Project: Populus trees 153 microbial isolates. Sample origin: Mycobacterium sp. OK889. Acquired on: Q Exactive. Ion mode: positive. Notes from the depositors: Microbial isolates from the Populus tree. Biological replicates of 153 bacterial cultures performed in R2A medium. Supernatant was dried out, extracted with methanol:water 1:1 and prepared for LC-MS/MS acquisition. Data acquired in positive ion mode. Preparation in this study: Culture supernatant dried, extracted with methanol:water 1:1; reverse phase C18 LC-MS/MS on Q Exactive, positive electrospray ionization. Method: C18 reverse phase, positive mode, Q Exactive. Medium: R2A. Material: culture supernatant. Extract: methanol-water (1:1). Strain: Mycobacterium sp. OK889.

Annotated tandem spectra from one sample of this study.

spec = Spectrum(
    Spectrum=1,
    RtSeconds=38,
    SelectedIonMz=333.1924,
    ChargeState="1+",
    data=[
    (333.1920, 87, "C17H25N4O3+ (precursor)"),
    (243.1339, 12),
    (236.1228, 7),
    (235.1190, 100, "C11H15N4O2+ (loss of C6H10O)"),
    (219.1339, 5),
    (216.1428, 6),
    (215.1391, 30, "C10H19N2O3+"),
    (214.1632, 5),
    (213.1597, 21, "C11H21N2O2+"),
    (201.1232, 8, "C9H17N2O3+"),
    (201.0869, 14),
    (197.1284, 4),
    (187.1440, 4, "C9H19N2O2+"),
    (186.1682, 17),
    (185.1648, 95, "C10H21N2O+"),
    (158.1176, 6, "C8H16NO2+"),
    (147.1127, 3),
    (130.0651, 4),
    (129.1022, 14),
    (120.0655, 3),
    (116.0706, 4),
    (110.0712, 6, "C5H8N3+")
]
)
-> Formula only (level 4): C17H24N4O3, [M+H]+.

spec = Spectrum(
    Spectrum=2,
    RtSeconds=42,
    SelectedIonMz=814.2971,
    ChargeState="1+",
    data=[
    (472.1820, 11, "C21H30NO11+"),
    (329.1418, 4),
    (328.1389, 22, "C15H22NO7+"),
    (311.1323, 12),
    (310.1284, 100, "C15H20NO6+"),
    (293.1211, 9),
    (292.1179, 74, "C15H18NO5+"),
    (282.1335, 4),
    (274.1076, 10, "C15H16NO4+"),
    (264.1232, 15, "C14H18NO4+"),
    (246.1125, 5, "C14H16NO3+"),
    (244.0971, 17, "C14H14NO3+"),
    (232.0969, 10, "C13H14NO3+"),
    (209.0999, 4),
    (208.0968, 68, "C11H14NO3+"),
    (178.0862, 5, "C10H12NO2+"),
    (167.0897, 6),
    (166.0863, 98, "C9H12NO2+"),
    (162.0913, 25, "C10H12NO+"),
    (145.0495, 15, "C6H9O4+"),
    (127.0390, 13, "C6H7O3+"),
    (120.0808, 37)
]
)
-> Likely formula C33H51NO22 ([M+H]+, ion C33H52NO22+). Confidence 0.97.

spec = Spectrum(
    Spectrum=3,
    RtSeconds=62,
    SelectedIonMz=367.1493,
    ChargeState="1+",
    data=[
    (349.1393, 30, "C17H21N2O6+ (loss of H2O)"),
    (332.1130, 59, "C17H18NO6+ (loss of H2O + NH3)"),
    (331.1288, 19, "C17H19N2O5+ (loss of 2 H2O)"),
    (303.1342, 11, "C16H19N2O4+ (loss of CH2O2 + H2O)"),
    (276.1231, 28, "C15H18NO4+ (loss of C2H5NO3)"),
    (271.1077, 11, "C15H15N2O3+ (loss of C2H8O4)"),
    (258.1125, 22, "C15H16NO3+"),
    (254.0810, 8, "C15H12NO3+"),
    (251.1503, 33),
    (229.0972, 100, "C13H13N2O2+"),
    (223.1553, 19),
    (218.0660, 12, "C8H12NO6+"),
    (204.0631, 9),
    (202.0864, 15, "C12H12NO2+"),
    (188.0706, 45, "C11H10NO2+"),
    (159.1128, 13, "C7H15N2O2+"),
    (156.0812, 9, "C11H10N+"),
    (156.0766, 9),
    (144.0809, 14, "C10H10N+"),
    (130.0651, 9, "C9H8N+"),
    (120.0808, 9),
    (110.0712, 15)
]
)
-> Likely formula C17H22N2O7 ([M+H]+, ion C17H23N2O7+). Confidence 0.98.

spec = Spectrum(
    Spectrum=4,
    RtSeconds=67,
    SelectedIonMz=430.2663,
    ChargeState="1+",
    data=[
    (387.2589, 5),
    (310.1378, 5),
    (284.1969, 7, "C14H26N3O3+"),
    (261.1639, 6),
    (260.1605, 69, "C11H22N3O4+"),
    (243.1339, 18, "C11H19N2O4+"),
    (242.1499, 4, "C11H20N3O3+"),
    (239.1754, 12, "C13H23N2O2+"),
    (239.1385, 4),
    (215.1393, 7, "C10H19N2O3+"),
    (212.1475, 4),
    (211.1441, 17, "C11H19N2O2+"),
    (201.0869, 14, "C8H13N2O4+"),
    (189.1233, 5, "C8H17N2O3+"),
    (184.1527, 7),
    (183.1492, 39, "C10H19N2O+"),
    (171.1128, 43, "C8H15N2O2+"),
    (147.0764, 100, "C5H11N2O3+"),
    (143.1179, 15, "C7H15N2O+"),
    (130.0498, 26, "C5H8NO3+"),
    (129.1022, 13),
    (116.0707, 4, "C5H10NO2+")
]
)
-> Likely formula C19H35N5O6 ([M+H]+, ion C19H36N5O6+). Confidence 0.98.

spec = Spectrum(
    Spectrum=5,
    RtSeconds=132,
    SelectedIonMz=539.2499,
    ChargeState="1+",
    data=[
    (442.1970, 3),
    (297.1207, 2),
    (280.1375, 11),
    (279.1339, 100, "C14H19N2O4+"),
    (263.1390, 11, "C14H19N2O3+"),
    (261.1234, 8, "C14H17N2O3+"),
    (243.1337, 2),
    (233.1285, 21, "C13H17N2O2+"),
    (136.0758, 7),
    (129.1024, 4),
    (120.0807, 3),
    (116.0707, 3),
    (110.0713, 4)
]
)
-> Composition C28H35N4O7+; not identified further. Confidence 1.00.

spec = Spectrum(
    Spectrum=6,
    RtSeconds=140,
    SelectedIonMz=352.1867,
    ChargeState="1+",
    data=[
    (329.0795, 3),
    (253.1183, 7, "C12H17N2O4+ (loss of C5H9NO)"),
    (237.1599, 2),
    (221.0921, 11, "C11H13N2O3+"),
    (209.1648, 5, "C12H21N2O+"),
    (207.1128, 3),
    (194.1005, 6),
    (193.0971, 100, "C10H13N2O2+"),
    (187.1076, 13, "C8H15N2O3+"),
    (173.1284, 3),
    (167.0891, 3),
    (166.0863, 23, "C9H12NO2+"),
    (160.1160, 2),
    (159.1128, 52, "C7H15N2O2+"),
    (136.0757, 52),
    (132.1019, 9, "C6H14NO2+"),
    (129.1021, 5),
    (126.0549, 4),
    (120.0807, 20),
    (116.0706, 3),
    (114.0916, 2),
    (110.0713, 3)
]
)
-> Likely formula C17H25N3O5 ([M+H]+, ion C17H26N3O5+). Confidence 0.95.
Chance of each structure for C17H25N3O5 [M+H]+: Gly-Tyr-Ile, CCC(C)C(NC(=O)C(Cc1ccc(O)cc1)NC(=O)CN)C(=O)O 0.11; Gly-Tyr-Leu, CC(C)CC(NC(=O)C(Cc1ccc(O)cc1)NC(=O)CN)C(=O)O 0.10; not listed 0.79

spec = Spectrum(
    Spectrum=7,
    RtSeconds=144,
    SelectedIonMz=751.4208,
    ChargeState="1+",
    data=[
    (751.4185, 27, "C41H52FN10O3+ (precursor)"),
    (715.3998, 5, "C41H48FN10O+ (loss of 2 H2O)"),
    (638.3358, 3),
    (632.3804, 25),
    (631.3774, 100),
    (601.3673, 4),
    (589.3671, 2),
    (518.2935, 11),
    (372.2250, 2),
    (129.1022, 2)
]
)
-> Formula only (level 4): C41H51FN10O3, [M+H]+.

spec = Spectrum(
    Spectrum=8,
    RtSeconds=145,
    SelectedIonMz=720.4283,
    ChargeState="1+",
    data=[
    (720.4343, 11, "C35H58N7O9+ (precursor)"),
    (443.3067, 15),
    (442.3024, 100),
    (424.2900, 6, "C20H42NO8+"),
    (414.3069, 11, "C20H40N5O4+"),
    (392.2175, 14, "C20H30N3O5+"),
    (370.2526, 6),
    (369.2498, 53),
    (343.2343, 9, "C16H31N4O4+"),
    (341.2545, 20, "C17H33N4O3+"),
    (329.2184, 30, "C15H29N4O4+"),
    (311.2080, 20, "C15H27N4O3+"),
    (279.1340, 48, "C14H19N2O4+"),
    (230.1501, 28, "C10H20N3O3+"),
    (229.1546, 12, "C11H21N2O3+"),
    (212.1388, 7, "C10H18N3O2+"),
    (211.1441, 9, "C11H19N2O2+"),
    (201.1232, 7, "C9H17N2O3+"),
    (183.1492, 7, "C10H19N2O+"),
    (136.0756, 7),
    (129.1022, 17),
    (110.0712, 8, "C5H8N3+")
]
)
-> Likely formula C35H57N7O9 ([M+H]+, ion C35H58N7O9+). Confidence 0.91.

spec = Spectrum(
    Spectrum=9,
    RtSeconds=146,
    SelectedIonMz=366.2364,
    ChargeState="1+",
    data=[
    (366.2365, 100, "C17H33N3NaO4+ (precursor)"),
    (343.0951, 3),
    (325.0847, 5),
    (268.1715, 3),
    (267.1679, 33, "C12H24N2NaO3+ (loss of C5H9NO)"),
    (267.1352, 3),
    (249.1570, 2, "C12H22N2NaO2+"),
    (235.1093, 2),
    (207.1128, 7),
    (201.1233, 5, "C9H17N2O3+"),
    (183.1491, 2, "C10H19N2O+"),
    (173.1285, 11, "C8H17N2O2+"),
    (166.0863, 3, "C9H12NO2+"),
    (164.0681, 7, "C7H11NNaO2+"),
    (140.0681, 11, "C5H11NNaO2+"),
    (136.0757, 7),
    (132.1020, 2, "C6H14NO2+"),
    (129.1022, 5),
    (128.1072, 2, "C7H14NO+"),
    (120.0807, 7),
    (116.0706, 2, "C5H10NO2+"),
    (110.0712, 3, "C5H8N3+")
]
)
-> Likely formula C17H33N3O4 ([M+Na]+, ion C17H33N3NaO4+). Another ion of the same compound would help confirm this. Confidence 0.93.

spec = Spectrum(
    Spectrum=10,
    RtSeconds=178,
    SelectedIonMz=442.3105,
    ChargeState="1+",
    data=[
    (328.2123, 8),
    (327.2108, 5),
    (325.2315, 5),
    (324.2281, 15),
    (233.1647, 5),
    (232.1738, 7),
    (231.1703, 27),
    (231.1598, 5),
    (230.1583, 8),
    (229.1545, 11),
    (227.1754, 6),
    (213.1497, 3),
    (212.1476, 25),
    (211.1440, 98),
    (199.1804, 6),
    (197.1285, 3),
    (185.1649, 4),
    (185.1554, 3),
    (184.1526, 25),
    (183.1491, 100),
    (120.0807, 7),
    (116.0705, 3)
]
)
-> Unassigned.

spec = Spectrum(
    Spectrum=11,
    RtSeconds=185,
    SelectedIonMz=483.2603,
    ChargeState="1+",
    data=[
    (483.2560, 3, "C26H35N4O5+ (precursor)"),
    (296.1476, 9),
    (295.1440, 62, "C18H19N2O2+"),
    (268.1526, 11),
    (267.1491, 100, "C17H19N2O+"),
    (247.1441, 5, "C14H19N2O2+"),
    (229.1547, 4),
    (219.1493, 5, "C13H19N2O+"),
    (189.1233, 30, "C8H17N2O3+"),
    (166.0864, 4, "C9H12NO2+"),
    (156.0768, 2),
    (136.0757, 2),
    (129.1021, 9),
    (121.0840, 4),
    (120.0807, 72),
    (116.0705, 3),
    (110.0711, 4, "C5H8N3+")
]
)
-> Likely formula C26H34N4O5 ([M+H]+, ion C26H35N4O5+). Class: Polypeptides. Confidence 0.96.
Chance of each structure for C26H34N4O5 [M+H]+: CC(NC(=O)C(NC(=O)C(Cc1ccccc1)NC(=O)C(N)Cc1ccccc1)C(C)C)C(=O)O (in silico) 0.14; not listed 0.86

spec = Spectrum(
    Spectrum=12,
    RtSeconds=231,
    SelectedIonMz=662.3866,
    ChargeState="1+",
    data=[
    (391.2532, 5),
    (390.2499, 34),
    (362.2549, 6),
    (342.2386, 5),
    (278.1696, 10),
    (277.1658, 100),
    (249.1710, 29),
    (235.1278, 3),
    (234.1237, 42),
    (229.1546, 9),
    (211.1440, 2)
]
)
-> Unknown.

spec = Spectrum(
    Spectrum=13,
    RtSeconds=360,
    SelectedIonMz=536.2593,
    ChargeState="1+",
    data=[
    (536.2599, 68, "C26H38N3O9+ (precursor)"),
    (505.2372, 7),
    (504.2340, 21, "C25H34N3O8+ (loss of CH4O)"),
    (367.1693, 12),
    (366.1660, 100, "C17H24N3O6+"),
    (348.1548, 4),
    (334.1400, 5, "C16H20N3O5+"),
    (331.1290, 11, "C17H19N2O5+"),
    (246.1451, 5, "C10H20N3O4+"),
    (228.1345, 4),
    (207.0765, 5, "C10H11N2O3+"),
    (189.1234, 5, "C8H17N2O3+"),
    (177.1233, 5, "C7H17N2O3+"),
    (162.0550, 15, "C9H8NO2+"),
    (143.0897, 3),
    (142.0863, 41, "C7H12NO2+"),
    (139.0751, 3),
    (123.0804, 4, "C8H11O+"),
    (114.0913, 4),
    (113.0596, 3),
    (111.0804, 6, "C7H11O+"),
    (100.0757, 8, "C5H10NO+")
]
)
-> Likely formula C26H37N3O9 ([M+H]+, ion C26H38N3O9+). Class: Carboxylic acids and derivatives. Confidence 0.99.

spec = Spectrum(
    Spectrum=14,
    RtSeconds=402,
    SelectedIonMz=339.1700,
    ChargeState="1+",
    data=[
    (339.1699, 100, "C20H23N2O3+ (precursor)"),
    (321.1596, 49, "C20H21N2O2+ (loss of H2O)"),
    (295.1805, 5, "C19H23N2O+ (loss of CO2)"),
    (284.1648, 8, "C18H22NO2+ (loss of C2HNO)"),
    (276.0645, 4),
    (269.0921, 19, "C15H13N2O3+ (loss of C5H10)"),
    (258.0952, 5),
    (257.0920, 33, "C14H13N2O3+ (loss of C6H10)"),
    (216.0842, 6),
    (215.0814, 100, "C12H11N2O2+"),
    (209.0784, 20),
    (187.0864, 24, "C11H11N2O+"),
    (137.0570, 7),
    (125.0960, 66, "C8H13O+"),
    (123.0802, 11, "C8H11O+"),
    (123.0416, 5)
]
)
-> Composition C20H23N2O3+; not identified further. Confidence 0.97.

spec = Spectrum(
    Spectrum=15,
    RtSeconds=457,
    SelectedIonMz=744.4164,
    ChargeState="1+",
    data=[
    (744.4178, 45, "C38H58N5O10+ (precursor)"),
    (564.2660, 31, "C26H38N5O9+"),
    (532.3016, 36, "C28H42N3O7+"),
    (515.2937, 8),
    (514.2914, 33, "C28H40N3O6+"),
    (420.1757, 15, "C20H26N3O7+"),
    (387.2267, 8),
    (352.1500, 18, "C16H22N3O6+"),
    (335.1429, 10),
    (334.1397, 100, "C16H20N3O5+"),
    (280.2270, 43, "C17H30NO2+"),
    (271.1078, 13, "C15H15N2O3+"),
    (213.1237, 15, "C10H17N2O3+"),
    (208.0605, 16, "C10H10NO4+"),
    (207.0763, 13, "C10H11N2O3+"),
    (181.1585, 15, "C12H21O+"),
    (171.0765, 17, "C7H11N2O3+"),
    (145.0970, 11, "C6H13N2O2+"),
    (128.0705, 8, "C6H10NO2+"),
    (123.0804, 9, "C8H11O+"),
    (123.0416, 11),
    (100.0756, 39, "C5H10NO+")
]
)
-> Likely formula C38H57N5O10 ([M+H]+, ion C38H58N5O10+). Class: Peptidomimetics. Confidence 0.97.
Chance of each structure for C38H57N5O10 [M+H]+: CCCCCCCCCC=CC(=O)N(O)CCCCC(NC(=O)C1COC(c2ccccc2O)=N1)C(=O)OC(C)CC(=O)NC1CCCCN(O)C1=O (in silico) 0.10; not listed 0.90

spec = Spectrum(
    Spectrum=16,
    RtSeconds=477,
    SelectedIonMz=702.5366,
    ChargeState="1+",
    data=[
    (562.4902, 3),
    (561.4891, 13),
    (503.3060, 4, "C22H47O12+"),
    (459.2791, 2),
    (221.1382, 3),
    (177.1121, 22, "C8H17O4+"),
    (175.0962, 4),
    (149.1324, 2),
    (137.0958, 3),
    (134.0889, 2),
    (133.0859, 100, "C6H13O3+"),
    (131.0702, 3),
    (123.1165, 2),
    (123.0804, 3),
    (121.1011, 3),
    (113.0596, 2)
]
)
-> Likely formula C35H72O12 ([M+NH4]+, ion C35H76NO12+). Class: Organooxygen compounds. Confidence 0.93.
Chance of each structure for C35H72O12 [M+NH4]+: CCCCCCCCCCCCCOCCOCCOCCOCCOCCOCCOCCOCCOCCOCCOCCO 0.26; CC(C)CCCCCCCCCCOCCOCCOCCOCCOCCOCCOCCOCCOCCOCCOCCO 0.11; not listed 0.63
